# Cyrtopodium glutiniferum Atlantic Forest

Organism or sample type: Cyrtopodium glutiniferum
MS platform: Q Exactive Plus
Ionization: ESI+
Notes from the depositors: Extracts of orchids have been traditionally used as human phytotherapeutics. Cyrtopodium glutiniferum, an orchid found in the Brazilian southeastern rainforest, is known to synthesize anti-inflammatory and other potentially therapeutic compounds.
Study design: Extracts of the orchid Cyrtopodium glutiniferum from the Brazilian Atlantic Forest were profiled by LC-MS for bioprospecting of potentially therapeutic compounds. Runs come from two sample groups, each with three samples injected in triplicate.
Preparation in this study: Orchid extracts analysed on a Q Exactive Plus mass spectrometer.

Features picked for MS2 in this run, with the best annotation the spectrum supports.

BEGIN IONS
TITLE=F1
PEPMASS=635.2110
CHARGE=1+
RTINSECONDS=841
107.050 1 C7H7O+
176.045 1
217.049 1 C10H10NaO4+
231.064 1 C11H12NaO4+
361.105 3
362.112 1
363.122 2 C20H20NaO5+
365.102 1 C19H18NaO6+
377.099 4
379.115 2
380.124 3 C20H21NaO6+•
381.132 2 C20H22NaO6+
392.124 6 C21H21NaO6+•
393.128 2
395.111 7 C20H20NaO7+
396.114 2
401.123 1 C19H22NaO8+
410.135 14 C21H23NaO7+•
411.139 6
605.200 1
635.212 100 C32H36NaO12+ (precursor)
END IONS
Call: Likely formula C32H36O12 ([M+Na]+, ion C32H36NaO12+). Confidence 0.99.
Structure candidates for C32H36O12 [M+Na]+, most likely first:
COc1cc(C(=O)C(CO)Oc2c(OC)cc(C3Oc4c(OC)cc(C=CCO)cc4C3CO)cc2OC)cc(OC)c1O (in silico) (0.17)
none of these (0.83)

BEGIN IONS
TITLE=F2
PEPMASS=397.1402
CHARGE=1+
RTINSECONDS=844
106.051 5 C3H8NO3+
107.050 100 C7H7O+
108.053 7
125.097 6 C8H13O+
130.066 22 C9H8N+
159.092 21 C10H11N2+
170.061 6 C11H8NO+
184.076 6 C12H10NO+
185.071 9 C11H9N2O+
188.071 13 C11H10NO2+
201.103 5 C12H13N2O+ loss of C9H8O5
227.082 20 C13H11N2O2+ loss of C8H10O4
236.108 10 C16H14NO+ loss of C5H7NO5
245.093 30 C13H13N2O3+ loss of C8H8O3
246.096 5
273.088 12 C14H13N2O4+ loss of C7H8O2
291.098 58 C14H15N2O5+ loss of C7H6O
292.101 11
380.243 8
END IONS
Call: Likely formula C21H20N2O6 ([M+H]+, ion C21H21N2O6+). Likely class: Carboxylic acids and derivatives. Confidence 0.99.

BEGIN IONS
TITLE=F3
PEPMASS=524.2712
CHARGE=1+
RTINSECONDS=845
55.055 5 C4H7+
67.055 7 C5H7+
69.034 5 C4H5O+
79.055 4 C6H7+
81.071 11 C6H9+
85.029 10 C4H5O2+
93.071 13 C7H9+
95.086 12 C7H11+
101.060 5 C5H9O2+
105.019 5 C3H5O4+
107.086 10 C8H11+
109.029 5 C6H5O2+
109.102 6 C8H13+
121.102 23 C9H13+
127.040 6 C6H7O3+
135.117 8 C10H15+
177.164 31 C13H21+
187.148 9 C14H19+
205.159 14 C14H21O+
223.170 20 C14H23O2+
241.181 100 C14H25O3+
242.184 14
245.064 6
277.179 14
287.038 13
289.053 23
481.244 18
489.237 5 C23H37O11+ loss of H2O + NH3
END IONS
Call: Likely formula C23H38O12 ([M+NH4]+, ion C23H42NO12+). Confidence 0.98.

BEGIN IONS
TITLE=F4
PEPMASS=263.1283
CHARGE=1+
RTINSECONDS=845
79.055 2 C6H7+ loss of C9H12O4
81.070 2 C6H9+ loss of C9H10O4
91.055 2 C7H7+ loss of C8H12O4
93.071 3 C7H9+ loss of C8H10O4
95.086 2 C7H11+ loss of C8H8O4
105.070 2 C8H9+ loss of C7H10O4
107.086 3 C8H11+ loss of C7H8O4
135.117 2 C10H15+ loss of C5H4O4
159.081 6 C11H11O+ loss of C4H8O3
171.081 2 C12H11O+ loss of C3H8O3
175.075 3 C11H11O2+ loss of C4H8O2
187.076 8 C12H11O2+ loss of C3H8O2
188.084 5 C12H12O2+•
189.092 8 C12H13O2+ loss of C3H6O2
199.075 3 C13H11O2+ loss of C2H8O2
201.091 4 C13H13O2+ loss of C2H6O2
202.099 31 C13H14O2+•
203.071 9 C12H11O3+ loss of C3H8O
203.104 9
204.076 2
204.115 12 C13H16O2+•
205.086 2 C12H13O3+ loss of C3H6O
205.119 2
214.100 6 C14H14O2+•
215.071 6 C13H11O3+ loss of C2H8O
217.086 6 C13H13O3+ loss of C2H6O
218.094 15 C13H14O3+•
219.100 5
220.109 2
230.094 3
232.110 3
233.081 2 C13H13O4+ loss of C2H6
233.117 5
235.133 4
245.117 5
263.129 100 C15H19O4+ (precursor)
END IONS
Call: Composition C15H19O4+; not identified further. Confidence 1.00.

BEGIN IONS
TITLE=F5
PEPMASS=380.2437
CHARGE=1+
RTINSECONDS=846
59.050 3 C3H7O+
60.045 25 C2H6NO+
67.055 14 C5H7+
69.034 3 C4H5O+
69.071 3 C5H9+
70.066 9 C4H8N+
79.055 10 C6H7+
81.071 11 C6H9+
88.040 9 C3H6NO2+
91.055 10 C7H7+
93.071 5 C7H9+
95.086 9 C7H11+
105.070 5 C8H9+
106.051 34 C3H8NO3+
107.050 5 C7H7O+
107.086 10 C8H11+
109.102 4 C8H13+
121.102 3 C9H13+
123.081 3 C8H11O+
131.086 4 C10H11+
133.102 5 C10H13+
135.081 5 C9H11O+
137.060 25 C8H9O2+
147.117 3 C11H15+
159.116 3
175.112 3 C12H15O+
275.201 13 C18H27O2+ loss of C3H7NO3
276.206 3
290.212 5 C18H28NO2+ loss of C3H6O3
293.176 4 C17H25O4+ loss of C4H9NO
318.207 9 C19H28NO3+ loss of C2H6O2
362.198 5
362.235 41 C21H32NO4+ loss of H2O
363.181 4
363.235 4
380.244 100 C21H34NO5+ (precursor)
END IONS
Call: Composition C21H34NO5+; not identified further. Confidence 0.99.

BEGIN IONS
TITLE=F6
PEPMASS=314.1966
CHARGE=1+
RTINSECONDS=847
56.050 12 C3H6N+
67.055 18 C5H7+
69.071 12 C5H9+
74.061 57 C3H8NO+
79.055 6 C6H7+
81.071 27 C6H9+
83.086 5 C6H11+
86.097 15 C5H12N+
93.071 23 C7H9+
95.086 16 C7H11+
102.056 52 C4H8NO2+
107.049 6 C7H7O+
107.086 7 C8H11+
120.066 100 C4H10NO3+ loss of C12H18O2
121.065 46 C8H9O+ loss of C8H19NO4
121.102 5 C9H13+ loss of C7H15NO5
126.092 5 C7H12NO+ loss of C9H16O4
132.102 5 C6H14NO2+ loss of C10H14O3
133.101 5 C10H13+ loss of C6H15NO5
145.029 33 C9H5O2+ loss of C7H23NO3
161.060 26 C10H9O2+ loss of C6H19NO3
177.055 64
195.081 18
223.076 25
240.089 5
241.087 5
251.072 6
255.064 6
255.102 22
269.082 14
283.064 9
283.097 82
284.104 5
296.186 37 C16H26NO4+ loss of H2O
296.219 5
314.198 12 C16H28NO5+ (precursor)
END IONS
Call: Composition C16H28NO5+; not identified further. Confidence 0.99.

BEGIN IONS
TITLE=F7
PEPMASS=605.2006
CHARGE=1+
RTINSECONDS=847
187.038 1 C9H8NaO3+
201.052 2 C10H10NaO3+
361.106 4 C20H18NaO5+
363.121 1
371.112 1 C18H20NaO7+
377.101 4 C20H18NaO6+
378.105 1
379.117 2 C20H20NaO6+
380.122 4
381.131 2
392.124 7 C21H21NaO6+•
393.127 2
395.111 8 C20H20NaO7+
396.116 2
409.127 1 C21H22NaO7+ loss of C10H12O4
410.135 17 C21H23NaO7+•
411.139 6
605.201 100 C31H34NaO11+ (precursor)
END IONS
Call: Likely formula C31H34O11 ([M+Na]+, ion C31H34NaO11+). Likely class: 2-arylbenzofuran flavonoids. Confidence 0.99.
Structure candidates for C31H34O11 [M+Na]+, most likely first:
COc1cc(C(=O)C(CO)Oc2c(OC)cc(C3Oc4c(OC)cc(C=CCO)cc4C3CO)cc2OC)ccc1O (in silico) (0.18)
none of these (0.82)

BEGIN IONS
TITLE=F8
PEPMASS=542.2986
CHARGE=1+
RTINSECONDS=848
69.071 6 C5H9+
86.097 100 C5H12N+
87.100 5
146.061 19 C9H8NO+
159.092 14 C10H11N2+
188.071 59 C11H10NO2+
189.074 7
197.129 7 C10H17N2O2+
205.098 55 C11H13N2O2+
206.101 7
318.182 17 C17H24N3O3+
338.208 6
END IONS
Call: Likely formula C28H39N5O6 ([M+H]+, ion C28H40N5O6+). Likely class: Polypeptides. Confidence 0.99.

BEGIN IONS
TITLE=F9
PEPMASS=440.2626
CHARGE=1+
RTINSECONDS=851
81.070 1 C6H9+
84.081 2 C5H10N+
99.045 1 C5H7O2+
128.033 3 C3H7NNaO3+
167.071 1 C9H11O3+
219.176 1 C15H23O+
317.210 1 C18H30NaO3+ loss of C3H9NO4
334.234 1
335.220 11 C18H32NaO4+ loss of C3H7NO3
336.222 3
351.215 1 C18H32NaO5+ loss of C3H7NO2
353.230 4
354.233 1
378.263 6 C20H37NNaO4+ loss of CH2O3
379.266 2
422.252 7 C21H37NNaO6+ loss of H2O
423.254 3
440.263 100 C21H39NNaO7+ (precursor)
END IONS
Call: Likely formula C21H39NO7 ([M+Na]+, ion C21H39NNaO7+). Confidence 0.99.

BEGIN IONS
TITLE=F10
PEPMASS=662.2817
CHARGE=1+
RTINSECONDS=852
93.034 9 C6H5O+
103.055 5 C8H7+
106.042 9
107.050 5 C7H7O+
121.065 12 C8H9O+
125.060 5 C7H9O2+
131.050 7 C9H7O+
149.060 26 C9H9O2+
153.091 7 C9H13O2+
161.060 5 C10H9O2+
163.076 7 C10H11O2+
167.071 27 C9H11O3+
177.055 17 C10H9O3+
181.050 33 C9H9O4+
181.086 13 C10H13O3+
191.071 32 C11H11O3+
192.074 5
209.081 100 C11H13O4+
210.085 10
263.092 8 C14H15O5+
417.156 15 C22H25O8+
END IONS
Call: Likely formula C33H40O13 ([M+NH4]+, ion C33H44NO13+). Confidence 0.99.

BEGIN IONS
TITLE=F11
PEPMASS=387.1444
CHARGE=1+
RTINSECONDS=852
67.055 20 C5H7+
79.055 25 C6H7+
81.071 31 C6H9+
85.029 10 C4H5O2+
89.060 34 C4H9O2+
91.055 23 C7H7+
93.071 29 C7H9+
95.086 31 C7H11+
105.070 20 C8H9+
107.050 44 C7H7O+
107.086 11 C8H11+
121.101 18 C9H13+
137.060 48 C8H9O2+
167.071 96 C9H11O3+
181.050 21 C9H9O4+
239.107 10 C16H15O2+ loss of C5H8O5
249.091 26
255.102 100 C16H15O3+ loss of C5H8O4
263.106 28
267.102 59 C17H15O3+ loss of C4H8O4
277.087 11 C18H13O3+ loss of C3H10O4
279.102 27 C18H15O3+ loss of C3H8O4
281.118 26 C18H17O3+ loss of C3H6O4
291.102 31
291.195 50
309.113 86 C19H17O4+ loss of C2H6O3
310.115 11
321.113 30 C20H17O4+ loss of CH6O3
333.112 44
339.124 10 C20H19O5+ loss of CH4O2
351.125 45 C21H19O5+ loss of 2 H2O
352.124 11
357.134 10 C20H21O6+ loss of CH2O
369.133 52
371.228 27
387.145 96 C21H23O7+ (precursor)
END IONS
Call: Composition C21H23O7+; not identified further. Confidence 0.97.

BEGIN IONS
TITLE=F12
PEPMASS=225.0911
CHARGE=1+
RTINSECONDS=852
69.071 3
81.071 5
91.055 3 C7H7+ loss of C8H6O2
93.071 5 C7H9+ loss of C8H4O2
95.086 6
97.065 3
107.086 4
109.102 3
154.078 6
161.108 3
165.070 18 C13H9+ loss of C2H4O2
166.058 3
166.076 5
167.086 21 C13H11+ loss of C2H2O2
168.089 4
169.101 3 C13H13+ loss of C2O2
181.065 3 C13H9O+ loss of C2H4O
182.073 14 C13H10O+•
189.103 4
189.164 3
194.073 3
197.097 67 C14H13O+ loss of CO
198.100 16
207.113 4
208.099 4
210.068 16 C14H10O2+•
211.072 3
225.092 100 C15H13O2+ (precursor)
END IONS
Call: Composition C15H13O2+; not identified further. Confidence 1.00.

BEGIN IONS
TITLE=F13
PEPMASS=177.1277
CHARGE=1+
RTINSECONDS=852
67.055 10 C5H7+ loss of C7H10O
69.071 4 C5H9+ loss of C7H8O
78.047 10
79.055 15 C6H7+ loss of C6H10O
81.034 4 C5H5O+ loss of C7H12
81.071 11 C6H9+ loss of C6H8O
88.022 28
89.039 5 C7H5+ loss of C5H12O
91.055 35 C7H7+ loss of C5H10O
92.058 4
93.071 25 C7H9+ loss of C5H8O
95.050 6 C6H7O+ loss of C6H10
95.086 15 C7H11+ loss of C5H6O
103.055 9 C8H7+ loss of C4H10O
105.071 5 C8H9+ loss of C4H8O
106.042 100 C7H6O+•
107.045 13
107.086 17 C8H11+ loss of C4H6O
109.102 7 C8H13+ loss of C4H4O
117.034 11
119.049 5 C8H7O+ loss of C4H10
121.065 43 C8H9O+ loss of C4H8
121.102 34 C9H13+ loss of C3H4O
122.068 8
122.105 5
131.086 4 C10H11+ loss of C2H6O
133.102 8 C10H13+ loss of C2H4O
134.037 6
135.117 19 C10H15+ loss of C2H2O
145.029 17
146.032 4
149.060 52
149.133 4 C11H17+ loss of CO
150.064 10
159.117 7 C12H15+ loss of H2O
177.128 22 C12H17O+ (precursor)
END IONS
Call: Composition C12H17O+; not identified further. Confidence 1.00.

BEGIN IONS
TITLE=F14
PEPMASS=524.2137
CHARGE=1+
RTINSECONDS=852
69.034 24 C4H5O+
73.029 14 C3H5O2+
81.034 23 C5H5O+
85.029 100 C4H5O2+
93.070 12 C7H9+
95.086 6 C7H11+
97.029 31 C5H5O2+
99.045 13 C5H7O2+
101.024 60 C4H5O3+
103.039 16 C4H7O3+
107.049 11 C7H7O+
109.029 20 C6H5O2+
119.035 18 C4H7O4+
121.065 57 C8H9O+
121.102 4 C9H13+
127.039 45 C6H7O3+
137.060 20 C8H9O2+
145.050 36 C6H9O4+
151.076 17 C9H11O2+
161.060 16 C10H9O2+
175.076 6 C11H11O2+
203.055 21 C8H11O6+
241.180 6 C14H25O3+
245.066 12
245.118 62 C15H17O3+
269.118 65 C17H17O3+
270.121 11
277.178 15
287.129 34 C17H19O4+
289.053 13
311.129 30 C19H19O4+
312.130 6
335.130 9
353.141 20
439.236 8
481.243 20
END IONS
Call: Likely formula C25H30O11 ([M+NH4]+, ion C25H34NO11+). Confidence 0.99.
Structure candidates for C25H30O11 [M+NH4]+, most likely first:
COC(=O)CC(=O)OCC1OC(Oc2cc(CCc3cccc(O)c3)cc(OC)c2)C(O)C(O)C1O (in silico) (0.14)
none of these (0.86)

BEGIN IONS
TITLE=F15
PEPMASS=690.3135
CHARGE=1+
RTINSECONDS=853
103.055 7 C8H7+
107.050 9 C7H7O+
121.065 7 C8H9O+
131.050 16 C9H7O+
133.065 6 C9H9O+
137.060 8 C8H9O2+
148.052 5
149.060 12 C9H9O2+
161.060 7 C10H9O2+
163.076 16 C10H11O2+
167.071 39 C9H11O3+
173.061 7 C11H9O2+
177.055 11 C10H9O3+
181.050 57 C9H9O4+
181.086 5 C10H13O3+
182.054 7
191.071 83 C11H11O3+
192.074 5
195.066 6 C10H11O4+
209.081 100 C11H13O4+
210.085 13
233.081 6
235.097 5
263.092 28 C14H15O5+
385.129 10 C21H21O7+
399.145 6 C22H23O7+
417.156 66 C22H25O8+
418.159 15
449.075 9 C20H17O12+
END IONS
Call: Likely formula C35H44O13 ([M+NH4]+, ion C35H48NO13+). Confidence 0.99.

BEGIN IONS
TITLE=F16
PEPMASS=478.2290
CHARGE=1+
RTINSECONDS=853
69.034 24 C4H5O+
74.061 4
79.055 8 C6H7+
81.034 24 C5H5O+
81.071 9 C6H9+
85.029 65 C4H5O2+
87.008 4 C3H3O3+
91.055 4 C7H7+
93.071 17 C7H9+
95.086 12 C7H11+
97.029 22 C5H5O2+
99.045 12 C5H7O2+
105.019 16 C3H5O4+
105.070 9 C8H9+
107.086 10 C8H11+
109.029 40 C6H5O2+
109.102 9 C8H13+
111.045 14 C6H7O2+
119.086 9 C9H11+
127.040 62 C6H7O3+
133.102 11 C10H13+
135.117 13 C10H15+
137.060 4 C8H9O2+
145.050 13 C6H9O4+
147.117 4 C11H15+
169.050 9 C8H9O4+
177.128 13 C12H17O+
185.082 10 C9H13O4+
187.061 32 C8H11O5+
195.139 47 C12H19O2+
203.180 34 C15H23+
205.071 100 C8H13O6+
206.074 7
213.149 4 C12H21O3+
221.190 13 C15H25O+
425.256 8
END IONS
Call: Likely formula C21H32O11 ([M+NH4]+, ion C21H36NO11+). Confidence 0.99.

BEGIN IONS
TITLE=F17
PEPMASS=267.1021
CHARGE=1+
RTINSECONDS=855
67.055 14 C5H7+
69.071 10 C5H9+ loss of C12H6O3
71.050 8 C4H7O+ loss of C13H8O2
73.029 8 C3H5O2+ loss of C14H10O
79.055 11 C6H7+ loss of C11H8O3
81.071 30 C6H9+ loss of C11H6O3
83.050 10 C5H7O+ loss of C12H8O2
85.065 8 C5H9O+ loss of C12H6O2
89.060 11
93.071 18 C7H9+ loss of C10H6O3
95.086 22
97.065 7 C6H9O+ loss of C11H6O2
98.985 8
99.044 8 C5H7O2+ loss of C12H8O
107.086 12
109.065 9 C7H9O+ loss of C10H6O2
109.102 16
119.086 10 C9H11+ loss of C8H4O3
121.102 11
123.081 8
133.102 10
135.117 8
147.117 8
175.051 9
194.074 7 C14H10O+•
207.081 14 C15H11O+ loss of C2H4O2
209.097 14 C15H13O+ loss of C2H2O2
221.093 7
231.175 8
235.076 23 C16H11O2+ loss of CH4O
236.082 8
239.107 22 C16H15O2+ loss of CO
249.112 21
249.186 26
252.079 9 C16H12O3+•
267.102 100 C17H15O3+ (precursor)
END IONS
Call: Composition C17H15O3+; not identified further. Confidence 1.00.

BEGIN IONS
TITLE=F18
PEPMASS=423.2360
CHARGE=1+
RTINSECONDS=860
201.038 10 C6H10NaO6+
202.041 1
203.053 16 C6H12NaO6+
204.057 1
243.173 1 C15H24NaO+ loss of C6H12O6
244.106 1
245.188 2 C15H26NaO+ loss of C6H10O6
335.219 2
339.178 2
353.232 3 C18H34NaO5+ loss of C3H2O2
406.258 6
423.237 100 C21H36NaO7+ (precursor)
END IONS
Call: Likely formula C21H36O7 ([M+Na]+, ion C21H36NaO7+). Confidence 0.95.
